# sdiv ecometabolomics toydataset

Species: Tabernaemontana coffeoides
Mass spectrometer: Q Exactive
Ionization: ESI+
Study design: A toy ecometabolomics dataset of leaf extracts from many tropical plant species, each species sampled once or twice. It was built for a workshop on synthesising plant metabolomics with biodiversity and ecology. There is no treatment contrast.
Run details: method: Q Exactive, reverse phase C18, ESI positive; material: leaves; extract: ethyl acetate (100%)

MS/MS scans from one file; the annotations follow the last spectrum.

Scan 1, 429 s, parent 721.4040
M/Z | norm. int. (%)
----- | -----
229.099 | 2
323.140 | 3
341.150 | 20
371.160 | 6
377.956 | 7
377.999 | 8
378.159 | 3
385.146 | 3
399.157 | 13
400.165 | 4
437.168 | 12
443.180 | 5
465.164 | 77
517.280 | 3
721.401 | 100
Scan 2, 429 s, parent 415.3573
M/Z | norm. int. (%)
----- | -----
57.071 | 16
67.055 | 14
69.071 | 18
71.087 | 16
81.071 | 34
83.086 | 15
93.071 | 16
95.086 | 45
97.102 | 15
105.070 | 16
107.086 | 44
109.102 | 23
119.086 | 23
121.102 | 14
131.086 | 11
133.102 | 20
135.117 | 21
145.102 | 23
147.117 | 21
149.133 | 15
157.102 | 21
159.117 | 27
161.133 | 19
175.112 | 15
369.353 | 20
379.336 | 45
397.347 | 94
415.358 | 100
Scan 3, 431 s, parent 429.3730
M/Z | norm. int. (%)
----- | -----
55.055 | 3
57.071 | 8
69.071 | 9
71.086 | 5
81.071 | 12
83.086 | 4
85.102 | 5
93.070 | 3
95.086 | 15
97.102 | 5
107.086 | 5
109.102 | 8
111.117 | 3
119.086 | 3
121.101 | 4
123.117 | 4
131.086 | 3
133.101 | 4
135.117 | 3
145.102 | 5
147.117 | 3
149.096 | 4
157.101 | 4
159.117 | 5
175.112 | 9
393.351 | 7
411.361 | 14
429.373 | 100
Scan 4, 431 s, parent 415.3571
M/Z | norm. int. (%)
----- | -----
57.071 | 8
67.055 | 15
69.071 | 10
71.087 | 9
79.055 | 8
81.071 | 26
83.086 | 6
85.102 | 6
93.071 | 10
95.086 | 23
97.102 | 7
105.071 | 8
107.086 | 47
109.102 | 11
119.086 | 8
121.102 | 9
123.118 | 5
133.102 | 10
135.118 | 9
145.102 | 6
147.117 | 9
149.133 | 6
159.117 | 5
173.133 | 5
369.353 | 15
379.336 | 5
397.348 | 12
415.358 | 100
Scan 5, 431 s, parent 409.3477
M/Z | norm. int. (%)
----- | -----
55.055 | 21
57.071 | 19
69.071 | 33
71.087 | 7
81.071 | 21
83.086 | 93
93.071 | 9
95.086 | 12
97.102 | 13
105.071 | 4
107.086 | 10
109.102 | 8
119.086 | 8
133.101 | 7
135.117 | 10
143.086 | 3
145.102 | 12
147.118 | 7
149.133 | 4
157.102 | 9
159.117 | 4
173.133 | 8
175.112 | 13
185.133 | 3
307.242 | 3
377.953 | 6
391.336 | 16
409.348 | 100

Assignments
1 (721.4040): Unassigned.
2 (415.3573): Level 3: related to the [M+H-H2O]+ ion of cholestan-6-oxo-3,5-diol (LMST01010126), CC(C)CCCC(C)C1CCC2C3CC(=O)C4(O)CC(O)CCC4(C)C3CCC12C, with +CH2 (+14.0157 Da). Ion formula C28H47O2+. Reads as one more CH2 (methylated form or homolog). The link is tentative.
Fragment ions: m/z 57.071 C4H9+; m/z 67.055 C5H7+; m/z 69.071 C5H9+; m/z 71.087 C5H11+; m/z 81.071 C6H9+; m/z 83.086 C6H11+; m/z 93.071 C7H9+; m/z 95.086 C7H11+; m/z 97.102 C7H13+; m/z 105.070 C8H9+; m/z 107.086 C8H11+; m/z 109.102 C8H13+; m/z 119.086 C9H11+; m/z 131.086 C10H11+; m/z 133.102 C10H13+; m/z 135.117 C10H15+; m/z 145.102 C11H13+; m/z 147.117 C11H15+; m/z 149.133 C11H17+; m/z 157.102 C12H13+; m/z 159.117 C12H15+; m/z 161.133 C12H17+; m/z 175.112 C12H15O+; m/z 379.336 C28H43+ (loss of 2 H2O); m/z 397.347 C28H45O+ (loss of H2O); m/z 415.358 precursor
3 (429.3730): Level 3: related to the [M+H-H2O]+ ion of cholestan-6-oxo-3,5-diol (LMST01010126), CC(C)CCCC(C)C1CCC2C3CC(=O)C4(O)CC(O)CCC4(C)C3CCC12C, with +C2H4 (+28.0313 Da). Ion formula C29H49O2+. The formula is firmer than the structure.
Fragment ions: m/z 55.055 C4H7+; m/z 57.071 C4H9+; m/z 69.071 C5H9+; m/z 71.086 C5H11+; m/z 81.071 C6H9+; m/z 83.086 C6H11+; m/z 85.102 C6H13+; m/z 93.070 C7H9+; m/z 95.086 C7H11+; m/z 97.102 C7H13+; m/z 107.086 C8H11+; m/z 109.102 C8H13+; m/z 111.117 C8H15+; m/z 119.086 C9H11+; m/z 123.117 C9H15+; m/z 131.086 C10H11+; m/z 133.101 C10H13+; m/z 135.117 C10H15+; m/z 145.102 C11H13+; m/z 147.117 C11H15+; m/z 149.096 C10H13O+; m/z 157.101 C12H13+; m/z 159.117 C12H15+; m/z 175.112 C12H15O+; m/z 393.351 C29H45+ (loss of 2 H2O); m/z 411.361 C29H47O+ (loss of H2O); m/z 429.373 precursor
4 (415.3571): Ion formula C28H47O2+; adduct and structure open. Class: Steroids and steroid derivatives.
Fragment ions: m/z 57.071 C4H9+; m/z 67.055 C5H7+; m/z 69.071 C5H9+; m/z 71.087 C5H11+; m/z 79.055 C6H7+; m/z 81.071 C6H9+; m/z 83.086 C6H11+; m/z 85.102 C6H13+; m/z 93.071 C7H9+; m/z 95.086 C7H11+; m/z 97.102 C7H13+; m/z 105.071 C8H9+; m/z 107.086 C8H11+; m/z 109.102 C8H13+; m/z 119.086 C9H11+; m/z 123.118 C9H15+; m/z 133.102 C10H13+; m/z 135.118 C10H15+; m/z 145.102 C11H13+; m/z 147.117 C11H15+; m/z 149.133 C11H17+; m/z 159.117 C12H15+; m/z 173.133 C13H17+; m/z 369.353 C27H45+ (loss of CH2O2); m/z 379.336 C28H43+ (loss of 2 H2O); m/z 397.348 C28H45O+ (loss of H2O); m/z 415.358 precursor
5 (409.3477): Ion formula C29H45O+; adduct and structure open. Class: Steroids and steroid derivatives.
Fragment ions: m/z 55.055 C4H7+; m/z 57.071 C4H9+; m/z 69.071 C5H9+; m/z 71.087 C5H11+; m/z 81.071 C6H9+; m/z 83.086 C6H11+; m/z 93.071 C7H9+; m/z 95.086 C7H11+; m/z 97.102 C7H13+; m/z 107.086 C8H11+; m/z 109.102 C8H13+; m/z 119.086 C9H11+; m/z 133.101 C10H13+; m/z 135.117 C10H15+; m/z 145.102 C11H13+; m/z 147.118 C11H15+; m/z 149.133 C11H17+; m/z 157.102 C12H13+; m/z 173.133 C13H17+; m/z 175.112 C12H15O+; m/z 391.336 C29H43+ (loss of H2O); m/z 409.348 precursor
